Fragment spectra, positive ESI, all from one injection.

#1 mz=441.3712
over 50%	165.0902 [C10H13O2+]
15 to 50%	147.1164 [C11H15+] / 107.0849 [C8H11+] / 135.1163 [C10H15+] / 123.0421 / 203.1783 [C15H23+] / 161.1325 [C12H17+] / 163.1478 [C12H19+] / 95.0845 [C7H11+] / 121.1019 [C9H13+]
up to 15%	149.0957 [C10H13O+] / 139.1123 [C9H15O+] / 229.1954 [C17H25+] / 123.0788 / 151.0726 / 175.1500 / 181.0840 / 189.1645 [C14H21+]
ID: Ion formula C30H49O2+; adduct and structure open. Eluted at 446 s.

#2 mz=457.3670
over 50%	149.0969 [C10H13O+] / 185.1329 [C14H17+] / 191.1431 [C13H19O+] / 201.1633 [C15H21+] / 173.1327 [C13H17+] / 187.1465 / 421.3458 [C30H45O+] / 127.1117 [C8H15O+]
15 to 50%	188.1446 / 135.1167 [C10H15+] / 109.1016 [C8H13+] / 123.1170 [C9H15+] / 159.1166 [C12H15+] / 161.1330 [C12H17+] / 147.1176 [C11H15+] / 439.3546 [C30H47O2+] / 119.0865 [C9H11+] / 145.1005 [C11H13+]
ID: Ion formula C30H49O3+; adduct and structure open. Eluted at 369 s.

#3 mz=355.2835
over 50%	95.0860 [C7H11+] / 81.0703 [C6H9+] / 109.1013 [C8H13+] / 121.1007 [C9H13+] / 355.2822 [C21H39O4+ precursor] / 133.1004 [C10H13+]
15 to 50%	123.1162 [C9H15+] / 107.0860 [C8H11+] / 147.1161 [C11H15+] / 137.1307 / 263.2365 [C18H31O+] / 161.1345 / 93.0696 [C7H9+] / 67.0553 [C5H7+] / 119.0855 [C9H11+] / 79.0553 [C6H7+] / 105.0693 [C8H9+] / 97.0648 [C6H9O+]
ID: Ion formula C21H39O4+; adduct and structure open. Eluted at 450 s.

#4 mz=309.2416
over 50%	179.1421 [C12H19O+] / 151.1112 [C10H15O+] / 93.0702 [C7H9+] / 119.0858 [C9H11+]
15 to 50%	95.0856 [C7H11+] / 81.0701 [C6H9+] / 91.0550 [C7H7+] / 121.1014 [C9H13+] / 79.0544 [C6H7+] / 107.0855 [C8H11+] / 109.1019 [C8H13+] / 135.1166 [C10H15+] / 105.0697 [C8H9+] / 161.1324 [C12H17+] / 163.1102 / 133.1008 [C10H13+] / 137.0946 / 147.1161 [C11H15+]
ID: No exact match. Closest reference: FA 18:3;O ([M+H]+ 295.2268), shifted by +14.0157 (+CH2). Likely C19H32O3, observed as [M+H]+. Treat the relationship as a lead only. Eluted at 459 s.

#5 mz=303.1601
over 50%	165.0544 [C9H9O3+]
15 to 50%	119.0498 [C8H7O+] / 148.0527 / 303.1584 [C18H23O4+ precursor]
up to 15%	180.1013 / 161.0959 [C11H13O+] / 205.0861 [C12H13O3+] / 120.0584 / 91.0551 [C7H7+] / 147.0440 [C9H7O2+] / 137.0597 [C8H9O2+] / 121.0650 [C8H9O+] / 166.0585 / 135.0449 [C8H7O2+] / 285.1483 [C18H21O3+] / 133.1009 [C10H13+] / 147.0795 [C10H11O+] / 105.0712 [C8H9+]
ID: Ion formula C18H23O4+; adduct and structure open. Eluted at 325 s.

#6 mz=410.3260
over 50%	357.2783 [C24H37O2+]
15 to 50%	358.2817
up to 15%	215.1798 [C16H23+] / 161.1324 [C12H17+] / 149.1323 [C11H17+] / 247.1696 / 243.2109 / 147.1168 [C11H15+] / 135.1173 [C10H15+] / 261.1838 / 175.1479 [C13H19+] / 163.1487 [C12H19+] / 221.1541 [C14H21O2+] / 275.2009 / 195.1379 [C12H19O2+] / 339.2671 [C24H35O+] / 133.1016 [C10H13+] / 121.1009 [C9H13+]
ID: Ion C24H44NO4+, likely [M+NH4]+ of C24H40O4; structure open. Likely class: Steroids and steroid derivatives. Eluted at 363 s.

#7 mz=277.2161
over 50%	95.0856 [C7H11+] / 81.0704 [C6H9+] / 93.0690 [C7H9+] / 79.0549 [C6H7+]
15 to 50%	135.1171 [C10H15+] / 131.0856 [C10H11+] / 121.1007 [C9H13+] / 91.0545 [C7H7+] / 107.0844 [C8H11+] / 67.0544 [C5H7+] / 149.1334 [C11H17+] / 133.1015 [C10H13+] / 105.0705 [C8H9+] / 109.1023 [C8H13+] / 145.0989 / 119.0867 [C9H11+] / 161.1317 [C12H17+]
up to 15%	147.1167 [C11H15+]
ID: Ion formula C18H29O2+; adduct and structure open. Eluted at 401 s.

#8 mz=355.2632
over 50%	145.1011 [C11H13+] / 309.2585 [C23H33+]
15 to 50%	149.1318 [C11H17+] / 355.2621 [C24H35O2+ precursor] / 199.1487 [C15H19+] / 147.1168 [C11H15+] / 159.1169 [C12H15+] / 310.2604 / 161.1315 [C12H17+] / 135.1166 [C10H15+]
up to 15%	109.1009 [C8H13+] / 215.1789 [C16H23+] / 107.0862 [C8H11+] / 119.0859 [C9H11+] / 213.1640 [C16H21+] / 133.1010 [C10H13+] / 187.1473 [C14H19+] / 201.1634 [C15H21+]
ID: Ion formula C24H35O2+; adduct and structure open. Likely class: Steroids and steroid derivatives. Possibly formed in the source. Eluted at 346 s.

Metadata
Organism: Mus musculus
Mass spectrometer: maXis
Preparation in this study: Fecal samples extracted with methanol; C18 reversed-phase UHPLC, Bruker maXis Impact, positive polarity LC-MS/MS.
Material: feces
Method: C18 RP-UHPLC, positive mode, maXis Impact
Extract: methanol
Title: SEED Mouse Fecal
Repository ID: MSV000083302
